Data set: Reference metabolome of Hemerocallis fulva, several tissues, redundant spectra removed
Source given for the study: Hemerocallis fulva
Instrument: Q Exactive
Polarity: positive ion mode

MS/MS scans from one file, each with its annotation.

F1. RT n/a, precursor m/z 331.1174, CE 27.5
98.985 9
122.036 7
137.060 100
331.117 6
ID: Likely formula C18H18O6 ([M+H]+, ion C18H19O6+).
Assigned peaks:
  137.060 = C8H9O2+ loss of C10H10O4
  331.117 = C18H19O6+ precursor

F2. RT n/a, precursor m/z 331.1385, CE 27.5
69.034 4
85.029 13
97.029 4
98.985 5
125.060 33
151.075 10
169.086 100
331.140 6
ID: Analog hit: 2-methyl-3-[(2S,3R,4S,5S,6R)-3,4,5-trihydroxy-6-(hydroxymethyl)oxan-2-yl]oxypyran-4-one | Cc1occc(=O)c1OC1OC(CO)C(O)C(O)C1O | [M+H]+ | delta +42.0470 | +C3H6. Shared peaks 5, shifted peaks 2. That gives C15H22O8 ([M+H]+). The scaffold is a hypothesis.
Assigned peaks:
  69.034 = C4H5O+
  85.029 = C4H5O2+
  97.029 = C5H5O2+
  151.075 = C9H11O2+ loss of C6H12O6
  169.086 = C9H13O3+ loss of C6H10O5
  331.140 = C15H23O8+ precursor

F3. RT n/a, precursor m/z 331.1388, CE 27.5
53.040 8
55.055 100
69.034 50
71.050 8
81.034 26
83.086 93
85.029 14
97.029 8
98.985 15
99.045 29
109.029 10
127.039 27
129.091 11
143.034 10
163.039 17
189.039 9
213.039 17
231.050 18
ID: Composition C15H23O8+; not identified further.
Candidates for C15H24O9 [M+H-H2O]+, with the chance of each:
  CCC=CCCOC1OC(COC(=O)CC(=O)O)C(O)C(O)C1O (36%)
  none of these (64%)
Assigned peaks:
  53.040 = C4H5+
  55.055 = C4H7+
  69.034 = C4H5O+
  71.050 = C4H7O+
  81.034 = C5H5O+
  83.086 = C6H11+
  85.029 = C4H5O2+
  97.029 = C5H5O2+
  99.045 = C5H7O2+
  109.029 = C6H5O2+
  127.039 = C6H7O3+
  129.091 = C7H13O2+
  143.034 = C6H7O4+ loss of C9H16O4
  163.039 = C9H7O3+ loss of C6H16O5
  189.039 = C7H9O6+ loss of C8H14O2
  213.039 = C9H9O6+ loss of C6H14O2
  231.050 = C9H11O7+ loss of C6H12O

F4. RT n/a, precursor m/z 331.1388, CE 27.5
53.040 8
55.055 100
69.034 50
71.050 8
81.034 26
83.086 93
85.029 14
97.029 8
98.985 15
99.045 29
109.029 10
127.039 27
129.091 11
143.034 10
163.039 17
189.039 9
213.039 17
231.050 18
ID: Composition C15H23O8+; not identified further.
Candidates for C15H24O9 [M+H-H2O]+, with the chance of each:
  CCC=CCCOC1OC(COC(=O)CC(=O)O)C(O)C(O)C1O (36%)
  none of these (64%)
Assigned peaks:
  53.040 = C4H5+
  55.055 = C4H7+
  69.034 = C4H5O+
  71.050 = C4H7O+
  81.034 = C5H5O+
  83.086 = C6H11+
  85.029 = C4H5O2+
  97.029 = C5H5O2+
  99.045 = C5H7O2+
  109.029 = C6H5O2+
  127.039 = C6H7O3+
  129.091 = C7H13O2+
  143.034 = C6H7O4+ loss of C9H16O4
  163.039 = C9H7O3+ loss of C6H16O5
  189.039 = C7H9O6+ loss of C8H14O2
  213.039 = C9H9O6+ loss of C6H14O2
  231.050 = C9H11O7+ loss of C6H12O

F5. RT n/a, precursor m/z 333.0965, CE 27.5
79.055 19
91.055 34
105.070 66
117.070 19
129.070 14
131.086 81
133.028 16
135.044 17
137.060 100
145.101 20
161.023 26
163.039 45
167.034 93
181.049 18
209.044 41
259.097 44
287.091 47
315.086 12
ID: Likely formula C17H16O7 ([M+H]+, ion C17H17O7+).
Candidates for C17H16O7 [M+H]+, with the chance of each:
  Blumeatin B, COc1cc(O)c2c(c1)OC(c1ccc(OC)c(O)c1)C(O)C2=O (19%)
  3,4',5-Trihydroxy-3',7-dimethoxyflavanone, COc1cc(O)c2c(c1)OC(c1ccc(O)c(OC)c1)C(O)C2=O (8%)
  none of these (73%)
Assigned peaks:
  79.055 = C6H7+
  91.055 = C7H7+
  105.070 = C8H9+
  117.070 = C9H9+
  129.070 = C10H9+
  131.086 = C10H11+
  133.028 = C8H5O2+
  135.044 = C8H7O2+ loss of C9H10O5
  137.060 = C8H9O2+ loss of C9H8O5
  145.101 = C11H13+ loss of C6H4O7
  161.023 = C9H5O3+ loss of C8H12O4
  163.039 = C9H7O3+ loss of C8H10O4
  167.034 = C8H7O4+ loss of C9H10O3
  181.049 = C9H9O4+ loss of C8H8O3
  209.044 = C10H9O5+ loss of C7H8O2
  259.097 = C15H15O4+ loss of C2H2O3
  287.091 = C16H15O5+ loss of CH2O2
  315.086 = C17H15O6+ loss of H2O

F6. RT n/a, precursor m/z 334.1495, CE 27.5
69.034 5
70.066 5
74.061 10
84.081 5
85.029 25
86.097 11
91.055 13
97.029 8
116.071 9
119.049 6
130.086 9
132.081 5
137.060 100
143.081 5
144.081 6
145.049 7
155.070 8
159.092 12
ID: Likely formula C14H20O8 ([M+NH4]+, ion C14H24NO8+). Likely class: Organooxygen compounds.
Candidates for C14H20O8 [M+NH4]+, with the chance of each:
  2-Hydroxy-4-(2-hydroxyethyl)phenyl-beta-D-glucopyranoside, OCCc1ccc(OC2OC(CO)C(O)C(O)C2O)c(O)c1 (20%)
  Cimidahurinine, OCCc1ccc(O)c(OC2OC(CO)C(O)C(O)C2O)c1 (9%)
  none of these (71%)
Assigned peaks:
  69.034 = C4H5O+
  85.029 = C4H5O2+
  91.055 = C7H7+
  97.029 = C5H5O2+
  119.049 = C8H7O+
  137.060 = C8H9O2+ loss of C6H15NO6
  145.049 = C6H9O4+ loss of C8H15NO4
  155.070 = C8H11O3+ loss of C6H13NO5

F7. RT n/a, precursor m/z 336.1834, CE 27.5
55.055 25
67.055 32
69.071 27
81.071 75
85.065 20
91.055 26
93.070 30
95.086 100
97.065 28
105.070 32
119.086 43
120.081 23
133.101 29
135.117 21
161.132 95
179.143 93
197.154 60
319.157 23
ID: Likely formula C15H29NO5S ([M+H]+, ion C15H30NO5S+).
Assigned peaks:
  55.055 = C4H7+
  67.055 = C5H7+
  69.071 = C5H9+
  81.071 = C6H9+
  85.065 = C5H9O+
  91.055 = C7H7+
  93.070 = C7H9+
  95.086 = C7H11+
  97.065 = C6H9O+
  105.070 = C8H9+
  119.086 = C9H11+
  120.081 = C8H10N+
  133.101 = C10H13+
  135.117 = C10H15+
  161.132 = C12H17+ loss of C3H13NO5S
  179.143 = C12H19O+ loss of C3H11NO4S
  197.154 = C12H21O2+ loss of C3H9NO3S
  319.157 = C15H27O5S+ loss of NH3

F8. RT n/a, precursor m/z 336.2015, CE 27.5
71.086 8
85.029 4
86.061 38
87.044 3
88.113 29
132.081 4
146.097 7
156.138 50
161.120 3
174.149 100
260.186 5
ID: Likely formula C15H29NO7 ([M+H]+, ion C15H30NO7+).
Assigned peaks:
  71.086 = C5H11+
  86.061 = C4H8NO+
  88.113 = C5H14N+
  132.081 = C9H10N+
  146.097 = C10H12N+ loss of C5H18O7
  156.138 = C9H18NO+ loss of C6H12O6
  174.149 = C9H20NO2+ loss of C6H10O5
  260.186 = C13H26NO4+ loss of C2H4O3

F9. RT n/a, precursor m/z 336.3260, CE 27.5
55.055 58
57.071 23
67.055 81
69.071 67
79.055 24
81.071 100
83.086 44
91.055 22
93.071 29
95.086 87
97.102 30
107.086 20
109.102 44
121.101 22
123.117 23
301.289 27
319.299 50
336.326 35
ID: Composition C22H42NO+; not identified further.
Assigned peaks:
  55.055 = C4H7+
  57.071 = C4H9+
  67.055 = C5H7+
  69.071 = C5H9+
  79.055 = C6H7+
  81.071 = C6H9+
  83.086 = C6H11+
  91.055 = C7H7+
  93.071 = C7H9+
  95.086 = C7H11+
  97.102 = C7H13+
  107.086 = C8H11+
  109.102 = C8H13+
  121.101 = C9H13+
  123.117 = C9H15+
  301.289 = C22H37+ loss of H2O + NH3
  319.299 = C22H39O+ loss of NH3
  336.326 = C22H42NO+ precursor

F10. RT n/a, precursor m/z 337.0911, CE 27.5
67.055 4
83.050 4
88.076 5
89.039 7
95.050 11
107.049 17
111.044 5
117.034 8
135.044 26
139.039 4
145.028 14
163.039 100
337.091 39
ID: Likely formula C16H16O8 ([M+H]+, ion C16H17O8+).
Candidates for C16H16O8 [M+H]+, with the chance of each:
  Dactylifric acid, O=C(C=Cc1ccc(O)c(O)c1)OC1C=C(C(=O)O)CC(O)C1O (14%)
  3-Caffeoylquinic acid lactone, O=C(C=Cc1ccc(O)c(O)c1)OC1CC2(O)CC(OC2=O)C1O (9%)
  4-o-caffeoylshikimic acid, O=C(C=Cc1ccc(O)c(O)c1)OC1C(O)C=C(C(=O)O)CC1O (7%)
  O=C(C=Cc1ccc(O)c(O)c1)OC12CC(O)C(O)C(C1)OC2=O (5%)
  none of these (65%)
Assigned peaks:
  67.055 = C5H7+
  83.050 = C5H7O+
  89.039 = C7H5+
  95.050 = C6H7O+
  107.049 = C7H7O+
  111.044 = C6H7O2+
  117.034 = C8H5O+
  135.044 = C8H7O2+
  145.028 = C9H5O2+ loss of C7H12O6
  163.039 = C9H7O3+ loss of C7H10O5
  337.091 = C16H17O8+ precursor

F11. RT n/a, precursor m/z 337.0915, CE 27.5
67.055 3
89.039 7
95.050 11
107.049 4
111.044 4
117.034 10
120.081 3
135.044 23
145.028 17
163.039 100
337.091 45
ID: Likely formula C16H16O8 ([M+H]+, ion C16H17O8+).
Candidates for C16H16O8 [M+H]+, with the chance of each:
  Dactylifric acid, O=C(C=Cc1ccc(O)c(O)c1)OC1C=C(C(=O)O)CC(O)C1O (14%)
  3-Caffeoylquinic acid lactone, O=C(C=Cc1ccc(O)c(O)c1)OC1CC2(O)CC(OC2=O)C1O (9%)
  4-o-caffeoylshikimic acid, O=C(C=Cc1ccc(O)c(O)c1)OC1C(O)C=C(C(=O)O)CC1O (7%)
  O=C(C=Cc1ccc(O)c(O)c1)OC12CC(O)C(O)C(C1)OC2=O (5%)
  none of these (65%)
Assigned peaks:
  89.039 = C7H5+
  95.050 = C6H7O+
  107.049 = C7H7O+
  111.044 = C6H7O2+
  117.034 = C8H5O+
  135.044 = C8H7O2+
  145.028 = C9H5O2+ loss of C7H12O6
  163.039 = C9H7O3+ loss of C7H10O5
  337.091 = C16H17O8+ precursor

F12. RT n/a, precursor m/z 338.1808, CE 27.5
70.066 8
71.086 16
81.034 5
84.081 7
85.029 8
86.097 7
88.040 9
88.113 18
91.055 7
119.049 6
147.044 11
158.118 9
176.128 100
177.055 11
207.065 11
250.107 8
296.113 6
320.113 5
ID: Likely formula C14H27NO8 ([M+H]+, ion C14H28NO8+).
Assigned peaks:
  70.066 = C4H8N+
  71.086 = C5H11+
  81.034 = C5H5O+
  84.081 = C5H10N+
  85.029 = C4H5O2+
  86.097 = C5H12N+
  88.040 = C3H6NO2+
  88.113 = C5H14N+
  91.055 = C7H7+
  119.049 = C8H7O+
  147.044 = C9H7O2+ loss of C5H21NO6
  158.118 = C8H16NO2+ loss of C6H12O6
  176.128 = C8H18NO3+ loss of C6H10O5
  177.055 = C10H9O3+ loss of C4H19NO5
  207.065 = C11H11O4+ loss of C3H17NO4
  250.107 = C13H16NO4+ loss of CH12O4

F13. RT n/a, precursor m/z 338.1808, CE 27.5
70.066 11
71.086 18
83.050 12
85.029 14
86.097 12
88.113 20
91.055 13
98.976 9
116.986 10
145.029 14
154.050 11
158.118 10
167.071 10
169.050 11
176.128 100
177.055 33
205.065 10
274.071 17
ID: Likely formula C14H27NO8 ([M+H]+, ion C14H28NO8+).
Assigned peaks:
  70.066 = C4H8N+
  71.086 = C5H11+
  83.050 = C5H7O+
  85.029 = C4H5O2+
  86.097 = C5H12N+
  88.113 = C5H14N+
  91.055 = C7H7+
  145.029 = C9H5O2+ loss of C5H23NO6
  154.050 = C7H8NO3+ loss of C7H20O5
  158.118 = C8H16NO2+ loss of C6H12O6
  167.071 = C9H11O3+ loss of C5H17NO5
  169.050 = C8H9O4+ loss of C6H19NO4
  176.128 = C8H18NO3+ loss of C6H10O5
  177.055 = C10H9O3+ loss of C4H19NO5

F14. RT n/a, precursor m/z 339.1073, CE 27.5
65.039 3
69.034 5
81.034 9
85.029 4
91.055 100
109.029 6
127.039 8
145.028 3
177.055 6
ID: Composition C16H19O8+; not identified further.
Assigned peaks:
  69.034 = C4H5O+
  81.034 = C5H5O+
  91.055 = C7H7+
  109.029 = C6H5O2+
  127.039 = C6H7O3+
  177.055 = C10H9O3+ loss of C6H10O5

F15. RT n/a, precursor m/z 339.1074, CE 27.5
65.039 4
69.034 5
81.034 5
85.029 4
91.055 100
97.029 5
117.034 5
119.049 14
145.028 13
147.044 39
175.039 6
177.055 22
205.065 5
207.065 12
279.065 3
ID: Composition C16H19O8+; not identified further.
Assigned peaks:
  69.034 = C4H5O+
  81.034 = C5H5O+
  91.055 = C7H7+
  97.029 = C5H5O2+
  117.034 = C8H5O+
  119.049 = C8H7O+
  145.028 = C9H5O2+ loss of C7H14O6
  147.044 = C9H7O2+ loss of C7H12O6
  175.039 = C10H7O3+ loss of C6H12O5
  177.055 = C10H9O3+ loss of C6H10O5
  205.065 = C15H9O+ loss of CH10O7
  207.065 = C11H11O4+ loss of C5H8O4

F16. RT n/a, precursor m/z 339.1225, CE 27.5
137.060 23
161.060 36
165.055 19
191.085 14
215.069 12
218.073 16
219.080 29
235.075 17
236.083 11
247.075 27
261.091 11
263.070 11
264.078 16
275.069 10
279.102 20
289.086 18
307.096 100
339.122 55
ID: Composition C20H19O5+; not identified further.
Assigned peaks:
  137.060 = C8H9O2+
  161.060 = C10H9O2+ loss of C10H10O3
  165.055 = C9H9O3+ loss of C11H10O2
  191.085 = C15H11+ loss of C5H8O5
  218.073 = C16H10O+•
  219.080 = C16H11O+ loss of C4H8O4
  235.075 = C16H11O2+ loss of C4H8O3
  236.083 = C16H12O2+•
  247.075 = C17H11O2+ loss of C3H8O3
  261.091 = C18H13O2+ loss of C2H6O3
  263.070 = C17H11O3+ loss of C3H8O2
  264.078 = C17H12O3+•
  279.102 = C18H15O3+ loss of C2H4O2
  289.086 = C19H13O3+ loss of CH6O2
  307.096 = C19H15O4+ loss of CH4O
  339.122 = C20H19O5+ precursor

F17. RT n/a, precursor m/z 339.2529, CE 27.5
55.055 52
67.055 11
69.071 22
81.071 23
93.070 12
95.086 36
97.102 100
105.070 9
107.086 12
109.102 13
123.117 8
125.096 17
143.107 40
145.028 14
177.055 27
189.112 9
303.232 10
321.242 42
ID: Composition C20H35O4+; not identified further.
Assigned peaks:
  55.055 = C4H7+
  67.055 = C5H7+
  69.071 = C5H9+
  81.071 = C6H9+
  93.070 = C7H9+
  95.086 = C7H11+
  97.102 = C7H13+
  105.070 = C8H9+
  107.086 = C8H11+
  109.102 = C8H13+
  123.117 = C9H15+
  125.096 = C8H13O+
  143.107 = C8H15O2+ loss of C12H20O2
  189.112 = C9H17O4+ loss of C11H18
  303.232 = C20H31O2+ loss of 2 H2O
  321.242 = C20H33O3+ loss of H2O

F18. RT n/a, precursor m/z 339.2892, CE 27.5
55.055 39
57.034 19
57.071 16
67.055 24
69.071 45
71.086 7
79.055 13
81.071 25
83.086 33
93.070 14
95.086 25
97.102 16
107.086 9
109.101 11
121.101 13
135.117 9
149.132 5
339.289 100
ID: Likely formula C21H40O4 ([M+H-H2O]+, ion C21H39O3+).
Assigned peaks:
  55.055 = C4H7+
  57.034 = C3H5O+
  57.071 = C4H9+
  67.055 = C5H7+
  69.071 = C5H9+
  71.086 = C5H11+
  79.055 = C6H7+
  81.071 = C6H9+
  83.086 = C6H11+
  93.070 = C7H9+
  95.086 = C7H11+
  97.102 = C7H13+
  107.086 = C8H11+
  109.101 = C8H13+
  121.101 = C9H13+
  135.117 = C10H15+
  149.132 = C11H17+ loss of C10H22O3
  339.289 = C21H39O3+ precursor

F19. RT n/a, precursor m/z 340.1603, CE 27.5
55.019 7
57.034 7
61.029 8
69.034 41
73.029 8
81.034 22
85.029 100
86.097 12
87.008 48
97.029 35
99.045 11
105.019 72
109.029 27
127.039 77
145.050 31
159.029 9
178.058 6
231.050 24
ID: Likely formula C13H22O9 ([M+NH4]+, ion C13H26NO9+).
Candidates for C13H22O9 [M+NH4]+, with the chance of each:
  CCCCOC1OC(COC(=O)CC(=O)O)C(O)C(O)C1O (in silico) (11%)
  CC(C)COC1OC(COC(=O)CC(=O)O)C(O)C(O)C1O (in silico) (3%)
  none of these (86%)
Assigned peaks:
  55.019 = C3H3O+
  57.034 = C3H5O+
  61.029 = C2H5O2+
  69.034 = C4H5O+
  73.029 = C3H5O2+
  81.034 = C5H5O+
  85.029 = C4H5O2+
  87.008 = C3H3O3+
  97.029 = C5H5O2+
  99.045 = C5H7O2+
  105.019 = C3H5O4+
  109.029 = C6H5O2+
  127.039 = C6H7O3+
  145.050 = C6H9O4+ loss of C7H17NO5
  159.029 = C6H7O5+ loss of C7H19NO4

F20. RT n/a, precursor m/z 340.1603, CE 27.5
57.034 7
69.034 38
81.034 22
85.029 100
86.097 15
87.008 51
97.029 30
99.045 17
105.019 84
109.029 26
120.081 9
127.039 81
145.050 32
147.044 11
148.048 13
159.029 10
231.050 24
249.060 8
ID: Likely formula C13H22O9 ([M+NH4]+, ion C13H26NO9+).
Candidates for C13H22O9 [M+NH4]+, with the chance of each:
  CCCCOC1OC(COC(=O)CC(=O)O)C(O)C(O)C1O (in silico) (11%)
  CC(C)COC1OC(COC(=O)CC(=O)O)C(O)C(O)C1O (in silico) (3%)
  none of these (86%)
Assigned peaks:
  57.034 = C3H5O+
  69.034 = C4H5O+
  81.034 = C5H5O+
  85.029 = C4H5O2+
  87.008 = C3H3O3+
  97.029 = C5H5O2+
  99.045 = C5H7O2+
  105.019 = C3H5O4+
  109.029 = C6H5O2+
  127.039 = C6H7O3+
  145.050 = C6H9O4+ loss of C7H17NO5
  147.044 = C9H7O2+ loss of C4H19NO7
  159.029 = C6H7O5+ loss of C7H19NO4

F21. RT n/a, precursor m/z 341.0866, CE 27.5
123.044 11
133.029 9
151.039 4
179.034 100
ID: Neutral formula C15H16O9 ([M+H]+); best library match Esculin, SMILES c1c(O)c(OC2OC(CO)C(O)C(O)C2O)cc2ccc(=O)oc12. The spectrum does not separate it from Cichoriin (O=c1ccc2cc(O)c(OC3OC(CO)C(O)C(O)C3O)cc2o1).
Assigned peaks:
  123.044 = C7H7O2+
  133.029 = C8H5O2+
  151.039 = C8H7O3+ loss of C7H10O6
  179.034 = C9H7O4+ loss of C6H10O5

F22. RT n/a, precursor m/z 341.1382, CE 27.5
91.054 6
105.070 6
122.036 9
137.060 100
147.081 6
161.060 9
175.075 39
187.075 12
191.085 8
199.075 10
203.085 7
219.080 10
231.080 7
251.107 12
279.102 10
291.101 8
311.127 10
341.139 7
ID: Composition C20H21O5+; not identified further.
Assigned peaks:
  91.054 = C7H7+
  105.070 = C8H9+
  137.060 = C8H9O2+
  147.081 = C10H11O+ loss of C10H10O4
  161.060 = C10H9O2+ loss of C10H12O3
  175.075 = C11H11O2+ loss of C9H10O3
  187.075 = C12H11O2+ loss of C8H10O3
  191.085 = C15H11+ loss of C5H10O5
  199.075 = C13H11O2+ loss of C7H10O3
  203.085 = C16H11+ loss of C4H10O5
  219.080 = C16H11O+ loss of C4H10O4
  231.080 = C17H11O+ loss of C3H10O4
  251.107 = C17H15O2+ loss of C3H6O3
  279.102 = C18H15O3+ loss of C2H6O2
  291.101 = C19H15O3+ loss of CH6O2
  311.127 = C19H19O4+ loss of CH2O
  341.139 = C20H21O5+ precursor

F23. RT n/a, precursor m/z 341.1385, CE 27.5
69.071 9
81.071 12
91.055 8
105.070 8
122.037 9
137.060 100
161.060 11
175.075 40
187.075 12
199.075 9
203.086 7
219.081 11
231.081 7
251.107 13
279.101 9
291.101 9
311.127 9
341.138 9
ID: Composition C20H21O5+; not identified further.
Assigned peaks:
  69.071 = C5H9+
  81.071 = C6H9+
  91.055 = C7H7+
  105.070 = C8H9+
  137.060 = C8H9O2+
  161.060 = C10H9O2+ loss of C10H12O3
  175.075 = C11H11O2+ loss of C9H10O3
  187.075 = C12H11O2+ loss of C8H10O3
  199.075 = C13H11O2+ loss of C7H10O3
  203.086 = C16H11+ loss of C4H10O5
  219.081 = C16H11O+ loss of C4H10O4
  231.081 = C17H11O+ loss of C3H10O4
  251.107 = C17H15O2+ loss of C3H6O3
  279.101 = C18H15O3+ loss of C2H6O2
  291.101 = C19H15O3+ loss of CH6O2
  311.127 = C19H19O4+ loss of CH2O
  341.138 = C20H21O5+ precursor

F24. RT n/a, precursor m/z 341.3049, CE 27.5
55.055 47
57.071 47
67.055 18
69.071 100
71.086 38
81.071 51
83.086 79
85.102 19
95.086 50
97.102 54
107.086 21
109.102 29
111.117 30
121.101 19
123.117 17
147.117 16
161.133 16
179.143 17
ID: Composition C21H41O3+; not identified further.
Assigned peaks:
  55.055 = C4H7+
  57.071 = C4H9+
  67.055 = C5H7+
  69.071 = C5H9+
  71.086 = C5H11+
  81.071 = C6H9+
  83.086 = C6H11+
  85.102 = C6H13+
  95.086 = C7H11+
  97.102 = C7H13+
  107.086 = C8H11+
  109.102 = C8H13+
  111.117 = C8H15+
  121.101 = C9H13+
  123.117 = C9H15+
  147.117 = C11H15+ loss of C10H26O3
  161.133 = C12H17+ loss of C9H24O3
  179.143 = C12H19O+ loss of C9H22O2

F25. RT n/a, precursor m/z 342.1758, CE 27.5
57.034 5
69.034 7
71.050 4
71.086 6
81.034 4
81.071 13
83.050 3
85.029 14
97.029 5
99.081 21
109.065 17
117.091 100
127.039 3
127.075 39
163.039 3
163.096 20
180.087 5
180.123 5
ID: Likely formula C13H24O9 ([M+NH4]+, ion C13H28NO9+).
Assigned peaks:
  57.034 = C3H5O+
  69.034 = C4H5O+
  71.086 = C5H11+
  81.071 = C6H9+
  85.029 = C4H5O2+
  97.029 = C5H5O2+
  99.081 = C6H11O+
  109.065 = C7H9O+
  117.091 = C6H13O2+
  127.075 = C7H11O2+
  163.096 = C7H15O4+ loss of C6H13NO5
  180.087 = C6H14NO5+ loss of C7H14O4
  180.123 = C7H18NO4+ loss of C6H10O5

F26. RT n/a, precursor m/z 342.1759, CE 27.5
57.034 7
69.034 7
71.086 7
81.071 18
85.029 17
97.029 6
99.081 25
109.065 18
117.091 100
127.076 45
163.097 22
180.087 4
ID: Likely formula C13H24O9 ([M+NH4]+, ion C13H28NO9+).
Assigned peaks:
  57.034 = C3H5O+
  69.034 = C4H5O+
  71.086 = C5H11+
  81.071 = C6H9+
  85.029 = C4H5O2+
  97.029 = C5H5O2+
  99.081 = C6H11O+
  109.065 = C7H9O+
  117.091 = C6H13O2+
  127.076 = C7H11O2+
  163.097 = C7H15O4+ loss of C6H13NO5

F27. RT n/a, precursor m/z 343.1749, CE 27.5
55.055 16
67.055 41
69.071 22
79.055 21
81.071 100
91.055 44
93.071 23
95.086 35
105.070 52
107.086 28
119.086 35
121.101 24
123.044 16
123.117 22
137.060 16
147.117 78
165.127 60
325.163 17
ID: Composition C17H27O7+; not identified further.
Assigned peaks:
  55.055 = C4H7+
  67.055 = C5H7+
  69.071 = C5H9+
  79.055 = C6H7+
  81.071 = C6H9+
  91.055 = C7H7+
  93.071 = C7H9+
  95.086 = C7H11+
  105.070 = C8H9+
  107.086 = C8H11+
  119.086 = C9H11+
  121.101 = C9H13+
  123.044 = C7H7O2+
  123.117 = C9H15+
  137.060 = C8H9O2+
  147.117 = C11H15+ loss of C6H12O7
  165.127 = C11H17O+ loss of C6H10O6

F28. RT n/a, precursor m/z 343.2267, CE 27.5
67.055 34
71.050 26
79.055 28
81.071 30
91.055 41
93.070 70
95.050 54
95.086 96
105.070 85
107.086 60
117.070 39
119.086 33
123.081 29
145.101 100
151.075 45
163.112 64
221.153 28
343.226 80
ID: Composition C22H31O3+; not identified further.
Assigned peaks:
  67.055 = C5H7+
  71.050 = C4H7O+
  79.055 = C6H7+
  81.071 = C6H9+
  91.055 = C7H7+
  93.070 = C7H9+
  95.050 = C6H7O+
  95.086 = C7H11+
  105.070 = C8H9+
  107.086 = C8H11+
  117.070 = C9H9+
  119.086 = C9H11+
  123.081 = C8H11O+
  145.101 = C11H13+ loss of C11H18O3
  151.075 = C9H11O2+ loss of C13H20O
  163.112 = C11H15O+ loss of C11H16O2
  221.153 = C14H21O2+ loss of C8H10O
  343.226 = C22H31O3+ precursor

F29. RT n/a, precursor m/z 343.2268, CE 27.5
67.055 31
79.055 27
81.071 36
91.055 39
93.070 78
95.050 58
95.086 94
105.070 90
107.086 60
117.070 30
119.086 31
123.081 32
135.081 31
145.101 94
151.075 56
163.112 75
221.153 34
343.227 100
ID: Composition C22H31O3+; not identified further.
Assigned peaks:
  67.055 = C5H7+
  79.055 = C6H7+
  81.071 = C6H9+
  91.055 = C7H7+
  93.070 = C7H9+
  95.050 = C6H7O+
  95.086 = C7H11+
  105.070 = C8H9+
  107.086 = C8H11+
  117.070 = C9H9+
  119.086 = C9H11+
  123.081 = C8H11O+
  135.081 = C9H11O+
  145.101 = C11H13+ loss of C11H18O3
  151.075 = C9H11O2+ loss of C13H20O
  163.112 = C11H15O+ loss of C11H16O2
  221.153 = C14H21O2+ loss of C8H10O
  343.227 = C22H31O3+ precursor
